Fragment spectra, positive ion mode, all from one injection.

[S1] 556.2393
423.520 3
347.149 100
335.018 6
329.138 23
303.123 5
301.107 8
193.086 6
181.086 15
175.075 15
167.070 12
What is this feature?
Likely formula C26H34O12 ([M+NH4]+, ion C26H38NO12+). Class: 2-arylbenzofuran flavonoids. Observed at 232 s.
Assigned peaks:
  347.149 = C19H23O6+
  329.138 = C19H21O5+
  303.123 = C17H19O5+
  301.107 = C17H17O5+
  193.086 = C11H13O3+
  181.086 = C10H13O3+
  175.075 = C11H11O2+
  167.070 = C9H11O3+

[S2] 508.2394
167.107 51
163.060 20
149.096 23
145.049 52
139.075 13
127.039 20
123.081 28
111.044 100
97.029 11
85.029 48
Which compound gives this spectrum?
Likely formula C22H34O12 ([M+NH4]+, ion C22H38NO12+). Observed at 235 s.
Assigned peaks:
  167.107 = C10H15O2+
  163.060 = C6H11O5+
  149.096 = C10H13O+
  145.049 = C6H9O4+
  139.075 = C8H11O2+
  127.039 = C6H7O3+
  123.081 = C8H11O+
  111.044 = C6H7O2+
  97.029 = C5H5O2+
  85.029 = C4H5O2+

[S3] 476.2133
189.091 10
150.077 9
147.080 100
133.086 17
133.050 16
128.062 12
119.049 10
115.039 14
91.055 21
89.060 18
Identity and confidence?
Likely formula C21H30O11 ([M+NH4]+, ion C21H34NO11+). Class: Fatty Acyls. Observed at 243 s.
Assigned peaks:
  189.091 = C12H13O2+
  150.077 = C5H12NO4+
  147.080 = C10H11O+
  133.086 = C6H13O3+
  133.050 = C5H9O4+
  128.062 = C10H8+•
  119.049 = C8H7O+
  115.039 = C5H7O3+
  91.055 = C7H7+
  89.060 = C4H9O2+

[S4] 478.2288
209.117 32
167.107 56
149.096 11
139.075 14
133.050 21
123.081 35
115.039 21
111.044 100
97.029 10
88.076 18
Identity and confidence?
Likely formula C21H32O11 ([M+NH4]+, ion C21H36NO11+). Observed at 245 s.
Assigned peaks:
  209.117 = C12H17O3+
  167.107 = C10H15O2+
  149.096 = C10H13O+
  139.075 = C8H11O2+
  133.050 = C5H9O4+
  123.081 = C8H11O+
  115.039 = C5H7O3+
  111.044 = C6H7O2+
  97.029 = C5H5O2+

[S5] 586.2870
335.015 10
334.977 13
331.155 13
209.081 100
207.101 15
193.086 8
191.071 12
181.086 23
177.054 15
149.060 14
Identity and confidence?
Likely formula C28H40O12 ([M+NH4]+, ion C28H44NO12+). Observed at 248 s.
Assigned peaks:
  331.155 = C19H23O5+
  209.081 = C11H13O4+
  207.101 = C12H15O3+
  193.086 = C11H13O3+
  191.071 = C11H11O3+
  181.086 = C10H13O3+
  177.054 = C10H9O3+
  149.060 = C9H9O2+

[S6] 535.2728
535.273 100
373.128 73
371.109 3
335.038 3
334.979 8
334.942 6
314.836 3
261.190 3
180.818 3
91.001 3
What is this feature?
No annotation. Observed at 271 s.

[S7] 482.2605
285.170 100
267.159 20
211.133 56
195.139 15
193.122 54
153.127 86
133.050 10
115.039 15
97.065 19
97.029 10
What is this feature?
Likely formula C21H36O11 ([M+NH4]+, ion C21H40NO11+). Observed at 275 s.
Assigned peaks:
  285.170 = C15H25O5+ (loss of C6H15NO6)
  211.133 = C12H19O3+
  195.139 = C12H19O2+
  193.122 = C12H17O2+
  153.127 = C10H17O+
  133.050 = C5H9O4+
  115.039 = C5H7O3+
  97.065 = C6H9O+
  97.029 = C5H5O2+

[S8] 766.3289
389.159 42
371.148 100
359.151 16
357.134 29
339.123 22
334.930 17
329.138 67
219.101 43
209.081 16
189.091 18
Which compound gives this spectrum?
Likely formula C37H48O16 ([M+NH4]+, ion C37H52NO16+). Observed at 286 s.
Assigned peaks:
  389.159 = C21H25O7+
  371.148 = C21H23O6+
  359.151 = C20H23O6+
  357.134 = C20H21O6+
  339.123 = C20H19O5+
  329.138 = C19H21O5+
  219.101 = C13H15O3+
  209.081 = C11H13O4+
  189.091 = C12H13O2+

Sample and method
Organism: Aralia nudicaulis
MS platform: Orbitrap Fusion
This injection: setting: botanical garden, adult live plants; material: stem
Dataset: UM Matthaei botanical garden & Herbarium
